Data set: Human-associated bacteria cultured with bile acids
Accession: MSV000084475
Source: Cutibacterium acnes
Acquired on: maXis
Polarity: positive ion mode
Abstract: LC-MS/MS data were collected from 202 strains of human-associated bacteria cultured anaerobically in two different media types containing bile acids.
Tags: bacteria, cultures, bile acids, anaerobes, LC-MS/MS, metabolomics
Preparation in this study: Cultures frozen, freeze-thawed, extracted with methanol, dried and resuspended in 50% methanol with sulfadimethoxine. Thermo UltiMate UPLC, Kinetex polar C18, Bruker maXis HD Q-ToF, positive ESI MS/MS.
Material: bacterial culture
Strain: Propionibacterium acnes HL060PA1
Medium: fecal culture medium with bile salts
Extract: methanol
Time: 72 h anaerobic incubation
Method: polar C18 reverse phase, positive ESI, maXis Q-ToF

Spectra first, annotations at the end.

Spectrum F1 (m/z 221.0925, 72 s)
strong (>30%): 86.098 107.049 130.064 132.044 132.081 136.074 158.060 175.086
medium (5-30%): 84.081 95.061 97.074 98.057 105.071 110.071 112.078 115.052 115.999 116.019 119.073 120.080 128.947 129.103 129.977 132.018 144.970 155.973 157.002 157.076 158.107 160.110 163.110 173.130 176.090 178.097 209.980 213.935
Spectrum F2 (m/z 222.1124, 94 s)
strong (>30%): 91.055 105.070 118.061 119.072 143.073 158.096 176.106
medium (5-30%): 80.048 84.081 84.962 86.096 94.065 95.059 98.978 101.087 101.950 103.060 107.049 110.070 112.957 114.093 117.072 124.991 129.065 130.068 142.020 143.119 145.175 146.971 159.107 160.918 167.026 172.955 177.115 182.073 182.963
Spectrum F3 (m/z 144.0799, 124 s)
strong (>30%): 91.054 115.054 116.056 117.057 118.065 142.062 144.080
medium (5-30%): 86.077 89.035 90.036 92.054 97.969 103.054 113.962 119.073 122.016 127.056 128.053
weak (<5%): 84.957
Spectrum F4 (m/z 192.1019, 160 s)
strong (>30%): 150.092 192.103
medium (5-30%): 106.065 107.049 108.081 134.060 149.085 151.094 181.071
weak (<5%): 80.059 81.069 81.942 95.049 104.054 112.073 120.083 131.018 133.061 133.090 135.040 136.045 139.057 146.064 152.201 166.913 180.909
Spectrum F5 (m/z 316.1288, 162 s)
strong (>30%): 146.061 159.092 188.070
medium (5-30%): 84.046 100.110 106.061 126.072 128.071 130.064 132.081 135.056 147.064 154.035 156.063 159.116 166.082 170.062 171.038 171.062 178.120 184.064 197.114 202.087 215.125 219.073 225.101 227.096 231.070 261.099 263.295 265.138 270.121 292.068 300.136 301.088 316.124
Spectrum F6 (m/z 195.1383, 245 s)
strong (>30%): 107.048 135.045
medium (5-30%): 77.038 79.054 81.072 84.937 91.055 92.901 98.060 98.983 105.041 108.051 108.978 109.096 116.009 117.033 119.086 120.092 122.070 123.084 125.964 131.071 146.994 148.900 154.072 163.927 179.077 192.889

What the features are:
F1 (221.0925): Likely formula C11H12N2O3 ([M+H]+, ion C11H13N2O3+).
Structure candidates for C11H12N2O3 [M+H]+, most likely first: 2-hydroxy-tryptophan, NC(Cc1c(O)[nH]c2ccccc12)C(=O)O: 0.08 | Oxindolylalanine, NC(CC1C(=O)Nc2ccccc21)C(=O)O: 0.03 | none of these: 0.89
Peaks: 84.081 C5H10N+ | 95.061 C5H7N2+ | 105.071 C8H9+ | 107.049 C7H7O+ | 119.073 C8H9N+• | 120.080 C8H10N+ | 130.064 C9H8N+ | 132.044 C8H6NO+ | 132.081 C9H10N+ | 157.076 C10H9N2+ | 158.060 C10H8NO+ | 175.086 C10H11N2O+
F2 (222.1124): Likely formula C12H15NO3 ([M+H]+, ion C12H16NO3+).
Peaks: 84.081 C5H10N+ | 86.096 C5H12N+ | 91.055 C7H7+ | 94.065 C6H8N+ | 105.070 C8H9+ | 107.049 C7H7O+ | 119.072 C8H9N+• | 143.073 C10H9N+• | 158.096 C11H12N+ | 176.106 C11H14NO+
F3 (144.0799): The ion is C10H10N+. Likely class: Indoles and derivatives.
Peaks: 91.054 C7H7+ | 103.054 C8H7+ | 115.054 C9H7+ | 117.057 C8H7N+• | 118.065 C8H8N+ | 119.073 C8H9N+• | 144.080 C10H10N+ (precursor)
F4 (192.1019): The ion is C11H14NO2+. Likely class: Pyridines and derivatives.
Peaks: 81.069 C6H9+ | 95.049 C6H7O+ | 106.065 C7H8N+ | 107.049 C7H7O+ | 108.081 C7H10N+ | 134.060 C8H8NO+ | 149.085 C9H11NO+• | 150.092 C9H12NO+ | 192.103 C11H14NO2+ (precursor)
F5 (316.1288): Likely formula C16H17N3O4 ([M+H]+, ion C16H18N3O4+). Likely class: Carboxylic acids and derivatives.
Structure candidates, most likely first: PyroGlu-Trp, O=C1CCC(C(=O)NC(Cc2c[nH]c3ccccc23)C(=O)O)N1 as [M+H]+: 0.45 | Golotimod, NC(CCC(=O)NC(Cc1c[nH]c2ccccc12)C(=O)O)C(=O)O as [M+H-H2O]+: 0.06 | none of these: 0.49
Peaks: 128.071 C6H10NO2+ | 132.081 C9H10N+ | 146.061 C9H8NO+ | 159.092 C10H11N2+ | 159.116 C12H15+ | 166.082 C4H12N3O4+ | 188.070 C11H10NO2+ | 202.087 C12H12NO2+ | 225.101 C14H13N2O+
F6 (195.1383): Likely formula C12H18O2 ([M+H]+, ion C12H19O2+).
Peaks: 77.038 C6H5+ | 79.054 C6H7+ | 91.055 C7H7+ | 107.048 C7H7O+ | 119.086 C9H11+ | 120.092 C9H12+•
